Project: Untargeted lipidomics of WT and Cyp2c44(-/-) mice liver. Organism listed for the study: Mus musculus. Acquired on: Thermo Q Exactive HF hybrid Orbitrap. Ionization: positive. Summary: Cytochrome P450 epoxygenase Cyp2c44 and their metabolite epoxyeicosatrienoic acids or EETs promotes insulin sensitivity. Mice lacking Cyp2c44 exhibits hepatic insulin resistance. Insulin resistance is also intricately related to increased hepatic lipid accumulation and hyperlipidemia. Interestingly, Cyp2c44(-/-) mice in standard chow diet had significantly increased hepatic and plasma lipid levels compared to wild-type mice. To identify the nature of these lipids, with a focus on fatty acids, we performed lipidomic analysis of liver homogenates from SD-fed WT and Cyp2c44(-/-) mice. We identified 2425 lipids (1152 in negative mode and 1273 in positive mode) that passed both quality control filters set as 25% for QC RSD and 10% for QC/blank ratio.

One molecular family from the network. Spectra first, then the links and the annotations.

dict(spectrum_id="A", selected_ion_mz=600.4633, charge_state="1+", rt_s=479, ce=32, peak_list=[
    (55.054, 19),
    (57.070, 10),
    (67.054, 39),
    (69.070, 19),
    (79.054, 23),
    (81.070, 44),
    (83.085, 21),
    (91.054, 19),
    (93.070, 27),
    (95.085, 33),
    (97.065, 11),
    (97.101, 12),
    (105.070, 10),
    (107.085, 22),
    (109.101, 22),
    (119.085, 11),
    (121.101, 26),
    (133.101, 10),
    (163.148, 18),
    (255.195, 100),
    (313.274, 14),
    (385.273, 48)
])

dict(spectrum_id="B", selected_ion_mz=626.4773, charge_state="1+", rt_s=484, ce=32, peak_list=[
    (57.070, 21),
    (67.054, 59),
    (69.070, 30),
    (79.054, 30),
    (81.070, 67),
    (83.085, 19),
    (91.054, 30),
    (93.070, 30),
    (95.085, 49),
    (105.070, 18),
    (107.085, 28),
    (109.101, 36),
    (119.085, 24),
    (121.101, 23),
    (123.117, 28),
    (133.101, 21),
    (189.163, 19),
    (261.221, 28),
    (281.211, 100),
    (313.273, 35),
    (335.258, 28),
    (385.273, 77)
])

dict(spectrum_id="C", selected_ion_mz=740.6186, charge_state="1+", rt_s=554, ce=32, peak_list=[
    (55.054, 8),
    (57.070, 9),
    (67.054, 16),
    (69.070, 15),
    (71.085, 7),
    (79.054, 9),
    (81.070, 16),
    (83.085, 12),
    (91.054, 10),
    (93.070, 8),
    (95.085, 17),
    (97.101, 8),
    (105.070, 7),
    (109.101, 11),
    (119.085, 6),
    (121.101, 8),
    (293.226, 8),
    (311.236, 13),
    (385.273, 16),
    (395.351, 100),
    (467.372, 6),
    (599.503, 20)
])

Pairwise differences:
C vs B: delta m/z 114.141, +C8H18
B vs A: delta m/z 26.014, +C2H2

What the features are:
C: diacylglycerol; DG 22:1_22:6; C47H78O5; [M+NH4]+.
B: Ion C39H64NO5+; neutral C39H60O5, RDBE 10; structure open.
A: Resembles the [M+NH4]+ spectrum of DG 40:7 (m/z 684.5562); the precursor differs by -C6H12. (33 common, 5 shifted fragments) So [M+NH4]+ of C37H58O5. Likely change: C6H12 fewer (shorter chain). Treat the relationship as a lead only.
